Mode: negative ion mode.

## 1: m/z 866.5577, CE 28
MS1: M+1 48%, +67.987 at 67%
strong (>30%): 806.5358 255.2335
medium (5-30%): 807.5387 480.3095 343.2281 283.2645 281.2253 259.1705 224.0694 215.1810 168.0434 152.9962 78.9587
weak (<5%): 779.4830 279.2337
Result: [M+HCOO]- of PC 38:6;O, C46H80NO9P. Observed at 436 s.
Assigned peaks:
- 806.5358 = C45H77NO9P- (C2H4O2 lost)
- 480.3095 = C23H47NO7P-
- 343.2281 = C22H31O3-
- 283.2645 = C18H35O2-
- 281.2253 = C14H34O3P-
- 279.2337 = C18H31O2-
- 259.1705 = C17H23O2-
- 255.2335 = C16H31O2-
- 224.0694 = C7H15NO5P-
- 215.1810 = C16H23-
- 168.0434 = C4H11NO4P-
- 152.9962 = C3H6O5P-
- 78.9587 = O3P-

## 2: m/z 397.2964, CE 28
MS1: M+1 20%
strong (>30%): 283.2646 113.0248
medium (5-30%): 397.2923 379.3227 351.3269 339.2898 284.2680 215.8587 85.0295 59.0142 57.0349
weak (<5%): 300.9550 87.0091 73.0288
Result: Tentative composition C23H41O5-. Observed at 436 s.
Assigned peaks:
- 397.2923 = C23H41O5- precursor
- 339.2898 = C21H39O3- (C2H2O2 lost)
- 283.2646 = C18H35O2- (C5H6O3 lost)
- 113.0248 = C5H5O3-
- 87.0091 = C3H3O3-
- 85.0295 = C4H5O2-
- 73.0288 = C3H5O2-
- 59.0142 = C2H3O2-
- 57.0349 = C3H5O-

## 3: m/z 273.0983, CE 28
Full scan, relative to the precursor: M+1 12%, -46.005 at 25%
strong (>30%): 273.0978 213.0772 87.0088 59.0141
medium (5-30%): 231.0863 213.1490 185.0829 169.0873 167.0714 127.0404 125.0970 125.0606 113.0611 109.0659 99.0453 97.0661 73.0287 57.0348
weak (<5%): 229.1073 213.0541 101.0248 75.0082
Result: Ion formula C12H17O7-; adduct and structure open. Observed at 437 s.
Assigned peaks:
- 273.0978 = C12H17O7- precursor
- 213.0772 = C10H13O5- (C2H4O2 lost)
- 185.0829 = C9H13O4- (C3H4O3 lost)
- 169.0873 = C9H13O3- (C3H4O4 lost)
- 167.0714 = C9H11O3- (C3H6O4 lost)
- 127.0404 = C6H7O3- (C6H10O4 lost)
- 125.0970 = C8H13O- (C4H4O6 lost)
- 125.0606 = C7H9O2- (C5H8O5 lost)
- 113.0611 = C6H9O2- (C6H8O5 lost)
- 109.0659 = C7H9O- (C5H8O6 lost)
- 101.0248 = C4H5O3- (C8H12O4 lost)
- 99.0453 = C5H7O2- (C7H10O5 lost)
- 97.0661 = C6H9O- (C6H8O6 lost)
- 87.0088 = C3H3O3- (C9H14O4 lost)
- 75.0082 = C2H3O3- (C10H14O4 lost)
- 73.0287 = C3H5O2-
- 59.0141 = C2H3O2-
- 57.0348 = C3H5O-

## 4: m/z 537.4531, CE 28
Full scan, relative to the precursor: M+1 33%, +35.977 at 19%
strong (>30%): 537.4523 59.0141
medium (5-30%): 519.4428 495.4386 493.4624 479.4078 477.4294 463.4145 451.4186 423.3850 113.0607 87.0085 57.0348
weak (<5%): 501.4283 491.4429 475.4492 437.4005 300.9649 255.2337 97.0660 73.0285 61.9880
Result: Ion formula C33H61O5-; adduct and structure open. Observed at 437 s.
Assigned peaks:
- 537.4523 = C33H61O5- precursor
- 519.4428 = C33H59O4- (H2O lost)
- 493.4624 = C32H61O3- (CO2 lost)
- 437.4005 = C28H53O3- (C5H8O2 lost)
- 423.3850 = C27H51O3- (C6H10O2 lost)
- 255.2337 = C16H31O2-
- 113.0607 = C6H9O2-
- 97.0660 = C6H9O-
- 87.0085 = C3H3O3-
- 59.0141 = C2H3O2-
- 57.0348 = C3H5O-

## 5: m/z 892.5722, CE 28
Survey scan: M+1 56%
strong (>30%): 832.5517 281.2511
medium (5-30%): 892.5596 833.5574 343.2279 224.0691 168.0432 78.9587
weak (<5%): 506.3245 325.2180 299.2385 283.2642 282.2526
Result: [M+HCOO]- of PC 40:7;O, C48H82NO9P. Observed at 439 s.
Assigned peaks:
- 832.5517 = C47H79NO9P- (C2H4O2 lost)
- 506.3245 = C25H49NO7P-
- 343.2279 = C22H31O3-
- 325.2180 = C22H29O2-
- 299.2385 = C21H31O-
- 283.2642 = C18H35O2-
- 224.0691 = C7H15NO5P-
- 168.0432 = C4H11NO4P-
- 78.9587 = O3P-

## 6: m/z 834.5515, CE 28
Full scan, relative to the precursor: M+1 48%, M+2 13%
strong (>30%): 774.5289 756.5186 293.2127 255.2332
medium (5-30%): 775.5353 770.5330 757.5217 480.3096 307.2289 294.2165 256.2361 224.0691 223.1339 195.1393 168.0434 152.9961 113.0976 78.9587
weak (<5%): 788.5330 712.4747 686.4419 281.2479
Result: [M+HCOO]- of C42H80NO10P. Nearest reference: PC 34:2;O2; the fit is partial. (phosphatidylcholine). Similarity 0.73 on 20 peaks. Observed at 441 s.
Assigned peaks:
- 686.4419 = C36H65NO9P- (C7H16O3 lost)
- 480.3096 = C23H47NO7P-
- 307.2289 = C19H31O3-
- 293.2127 = C18H29O3-
- 281.2479 = C18H33O2-
- 255.2332 = C16H31O2-
- 224.0691 = C7H15NO5P-
- 223.1339 = C13H19O3-
- 195.1393 = C12H19O2-
- 168.0434 = C4H11NO4P-

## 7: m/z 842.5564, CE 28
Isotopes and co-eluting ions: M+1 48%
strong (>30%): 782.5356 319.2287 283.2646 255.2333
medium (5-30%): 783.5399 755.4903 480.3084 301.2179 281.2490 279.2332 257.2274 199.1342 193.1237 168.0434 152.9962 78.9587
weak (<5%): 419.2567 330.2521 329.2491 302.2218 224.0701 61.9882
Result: Ion formula C45H81NO11P-; adduct and structure open. Class: Glycerophospholipids. Observed at 442 s.
Assigned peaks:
- 782.5356 = C43H77NO9P- (C2H4O2 lost)
- 480.3084 = C23H47NO7P-
- 419.2567 = C21H40O6P-
- 329.2491 = C22H33O2-
- 319.2287 = C20H31O3-
- 301.2179 = C20H29O2-
- 283.2646 = C18H35O2-
- 281.2490 = C18H33O2-
- 279.2332 = C18H31O2-
- 257.2274 = C19H29-
- 255.2333 = C16H31O2-
- 224.0701 = C7H15NO5P-
- 199.1342 = C11H19O3-
- 193.1237 = C12H17O2-
- 168.0434 = C4H11NO4P-
- 152.9962 = C3H6O5P-
- 78.9587 = O3P-

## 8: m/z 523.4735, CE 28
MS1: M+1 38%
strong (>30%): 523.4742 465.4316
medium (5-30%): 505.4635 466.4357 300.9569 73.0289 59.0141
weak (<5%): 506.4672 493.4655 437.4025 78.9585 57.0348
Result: Ion formula C33H63O4-; adduct and structure open. Observed at 444 s.
Assigned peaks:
- 523.4742 = C33H63O4- precursor
- 505.4635 = C33H61O3- (H2O lost)
- 465.4316 = C30H57O3- (C3H6O lost)
- 437.4025 = C28H53O3- (C5H10O lost)
- 73.0289 = C3H5O2-
- 59.0141 = C2H3O2-
- 57.0348 = C3H5O-

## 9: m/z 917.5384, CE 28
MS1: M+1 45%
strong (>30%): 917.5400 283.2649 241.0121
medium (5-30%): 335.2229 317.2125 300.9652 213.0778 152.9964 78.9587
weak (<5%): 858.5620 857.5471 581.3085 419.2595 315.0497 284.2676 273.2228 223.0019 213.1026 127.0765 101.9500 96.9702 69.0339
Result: C47H82O15P-; most likely C47H83O15P as [M-H]-. No structure assigned. Class: Glycerophospholipids. Observed at 444 s.
Assigned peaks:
- 917.5400 = C47H82O15P- precursor
- 581.3085 = C27H50O11P-
- 419.2595 = C28H35O3-
- 335.2229 = C20H31O4-
- 317.2125 = C20H29O3-
- 315.0497 = C9H16O10P-
- 283.2649 = C18H35O2-
- 273.2228 = C19H29O-
- 241.0121 = C6H10O8P-
- 223.0019 = C6H8O7P-
- 213.0778 = C10H13O5-
- 152.9964 = C3H6O5P-
- 127.0765 = C7H11O2-
- 96.9702 = H2O4P-
- 78.9587 = O3P-
- 69.0339 = C4H5O-

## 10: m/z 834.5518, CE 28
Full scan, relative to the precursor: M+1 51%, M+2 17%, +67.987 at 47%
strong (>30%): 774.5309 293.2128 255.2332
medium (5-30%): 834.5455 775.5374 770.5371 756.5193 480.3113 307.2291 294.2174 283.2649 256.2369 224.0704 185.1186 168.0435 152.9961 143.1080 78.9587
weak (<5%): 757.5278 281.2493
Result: [M+HCOO]- of PC 34:2;O2, C42H80NO10P. Observed at 449 s.
Assigned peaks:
- 834.5455 = C43H81NO12P- precursor
- 774.5309 = C41H77NO10P- (C2H4O2 lost)
- 770.5371 = C42H77NO9P- (CH2O2 + H2O lost)
- 756.5193 = C41H75NO9P- (C2H6O3 lost)
- 480.3113 = C23H47NO7P-
- 307.2291 = C19H31O3-
- 293.2128 = C18H29O3-
- 283.2649 = C18H35O2-
- 281.2493 = C18H33O2-
- 255.2332 = C16H31O2-
- 224.0704 = C7H15NO5P-
- 185.1186 = C10H17O3-
- 168.0435 = C4H11NO4P-
- 152.9961 = C3H6O5P-
- 143.1080 = C8H15O2-
- 78.9587 = O3P-

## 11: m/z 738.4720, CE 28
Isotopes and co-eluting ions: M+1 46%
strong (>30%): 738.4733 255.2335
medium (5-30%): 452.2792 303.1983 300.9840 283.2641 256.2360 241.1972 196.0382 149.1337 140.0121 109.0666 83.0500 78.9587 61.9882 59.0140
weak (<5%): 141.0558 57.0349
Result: Precursor ion composition C40H69NO9P-; no structure assigned. Observed at 449 s.
Assigned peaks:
- 738.4733 = C40H69NO9P- precursor
- 452.2792 = C21H43NO7P-
- 303.1983 = C19H27O3-
- 283.2641 = C18H35O2-
- 255.2335 = C16H31O2-
- 241.1972 = C18H25-
- 196.0382 = C5H11NO5P-
- 149.1337 = C11H17-
- 141.0558 = C7H9O3-
- 140.0121 = C2H7NO4P-
- 109.0666 = C7H9O-
- 83.0500 = C5H7O-
- 78.9587 = O3P-
- 59.0140 = C2H3O2-
- 57.0349 = C3H5O-

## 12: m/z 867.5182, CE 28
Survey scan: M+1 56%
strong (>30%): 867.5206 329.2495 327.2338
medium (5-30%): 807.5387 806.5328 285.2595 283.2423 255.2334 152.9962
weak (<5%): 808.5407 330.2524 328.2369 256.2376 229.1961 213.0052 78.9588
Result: Lipid: PG 22:5_22:6 (C50H77O10P, [M-H]-). Double-bond positions are not determined. Observed at 452 s.
Assigned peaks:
- 867.5206 = C50H76O10P- precursor
- 329.2495 = C22H33O2-
- 327.2338 = C22H31O2-
- 285.2595 = C21H33-
- 255.2334 = C16H31O2-
- 229.1961 = C17H25-
- 213.0052 = C8H5O7-
- 152.9962 = C3H6O5P-
- 78.9588 = O3P-

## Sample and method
Organism: Mus musculus
Instrument: Thermo Q Exactive HF hybrid Orbitrap
Study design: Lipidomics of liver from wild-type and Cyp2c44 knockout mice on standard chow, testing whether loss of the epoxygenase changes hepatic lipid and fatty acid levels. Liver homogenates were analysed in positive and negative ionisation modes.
Material: liver
Medium: standard chow diet
Project: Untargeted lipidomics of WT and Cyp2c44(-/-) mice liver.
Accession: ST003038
